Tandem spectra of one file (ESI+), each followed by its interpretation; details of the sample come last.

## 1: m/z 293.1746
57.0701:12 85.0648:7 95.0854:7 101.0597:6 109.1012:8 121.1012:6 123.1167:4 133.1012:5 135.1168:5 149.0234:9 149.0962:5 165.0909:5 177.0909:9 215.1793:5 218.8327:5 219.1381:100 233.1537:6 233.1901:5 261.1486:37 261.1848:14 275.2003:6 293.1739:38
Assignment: Composition C17H25O4+; not identified further. (p = 1.00). Retention time: 21.9 min.
Assigned peaks: m/z 293.1739 C17H25O4+ (precursor); m/z 261.1486 C16H21O3+ (loss of CH4O); m/z 233.1537 C15H21O2+ (loss of C2H4O2); m/z 219.1381 C14H19O2+ (loss of C3H6O2); m/z 215.1793 C16H23+ (loss of CH2O4); m/z 177.0909 C11H13O2+ (loss of C6H12O2); m/z 165.0909 C10H13O2+ (loss of C7H12O2); m/z 149.0962 C10H13O+ (loss of C7H12O3); m/z 149.0234 C8H5O3+ (loss of C9H20O); m/z 135.1168 C10H15+ (loss of C7H10O4); m/z 133.1012 C10H13+ (loss of C7H12O4); m/z 123.1167 C9H15+ (loss of C8H10O4); m/z 121.1012 C9H13+ (loss of C8H12O4); m/z 109.1012 C8H13+ (loss of C9H12O4); m/z 101.0597 C5H9O2+ (loss of C12H16O2); m/z 95.0854 C7H11+ (loss of C10H14O4); m/z 85.0648 C5H9O+; m/z 57.0701 C4H9+

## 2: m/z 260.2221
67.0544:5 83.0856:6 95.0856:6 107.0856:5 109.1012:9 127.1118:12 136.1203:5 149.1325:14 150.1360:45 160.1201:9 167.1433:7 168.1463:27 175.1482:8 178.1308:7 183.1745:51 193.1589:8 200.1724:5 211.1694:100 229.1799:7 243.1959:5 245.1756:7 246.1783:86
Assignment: Ion C14H30NO3+, likely [M+NH4]+ of C14H26O3; structure open. (p = 0.99). Retention time: 21.9 min.
Assigned peaks: m/z 243.1959 C14H27O3+ (loss of NH3); m/z 229.1799 C13H25O3+ (loss of CH5N); m/z 211.1694 C13H23O2+ (loss of CH7NO); m/z 193.1589 C13H21O+ (loss of CH9NO2); m/z 183.1745 C12H23O+ (loss of C2H7NO2); m/z 175.1482 C13H19+ (loss of CH11NO3); m/z 167.1433 C11H19O+ (loss of C3H11NO2); m/z 149.1325 C11H17+ (loss of C3H13NO3); m/z 127.1118 C8H15O+ (loss of C6H15NO2); m/z 109.1012 C8H13+ (loss of C6H17NO3); m/z 107.0856 C8H11+ (loss of C6H19NO3); m/z 95.0856 C7H11+ (loss of C7H19NO3); m/z 83.0856 C6H11+ (loss of C8H19NO3); m/z 67.0544 C5H7+ (loss of C9H23NO3)

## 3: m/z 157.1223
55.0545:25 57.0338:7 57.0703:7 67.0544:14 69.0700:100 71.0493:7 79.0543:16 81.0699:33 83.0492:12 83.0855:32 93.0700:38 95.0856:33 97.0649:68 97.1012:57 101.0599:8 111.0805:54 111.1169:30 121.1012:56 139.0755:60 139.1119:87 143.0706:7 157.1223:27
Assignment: Ion C9H17O2+, likely [M+H]+ of C9H16O2; structure open. (p = 0.97). Retention time: 21.9 min.
Assigned peaks: m/z 157.1223 C9H17O2+ (precursor); m/z 139.1119 C9H15O+ (loss of H2O); m/z 121.1012 C9H13+ (loss of 2 H2O); m/z 111.1169 C8H15+ (loss of CH2O2); m/z 111.0805 C7H11O+ (loss of C2H6O); m/z 101.0599 C5H9O2+ (loss of C4H8); m/z 97.1012 C7H13+ (loss of C2H4O2); m/z 97.0649 C6H9O+ (loss of C3H8O); m/z 95.0856 C7H11+ (loss of C2H6O2); m/z 93.0700 C7H9+ (loss of C2H8O2); m/z 83.0855 C6H11+ (loss of C3H6O2); m/z 83.0492 C5H7O+ (loss of C4H10O); m/z 81.0699 C6H9+ (loss of C3H8O2); m/z 79.0543 C6H7+ (loss of C3H10O2); m/z 71.0493 C4H7O+ (loss of C5H10O); m/z 69.0700 C5H9+ (loss of C4H8O2); m/z 67.0544 C5H7+ (loss of C4H10O2); m/z 57.0703 C4H9+ (loss of C5H8O2); m/z 57.0338 C3H5O+ (loss of C6H12O); m/z 55.0545 C4H7+ (loss of C5H10O2)

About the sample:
Listed for the study as a whole: Synechococcus, environmental samples
MS platform: Q Exactive HF
Preparation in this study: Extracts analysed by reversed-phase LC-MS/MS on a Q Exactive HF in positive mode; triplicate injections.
Method: positive mode LC-MS/MS, Q Exactive HF
Study: DOM Interlab-LCMS 2021 - Lab24
Tags: InterLab Study, DOM
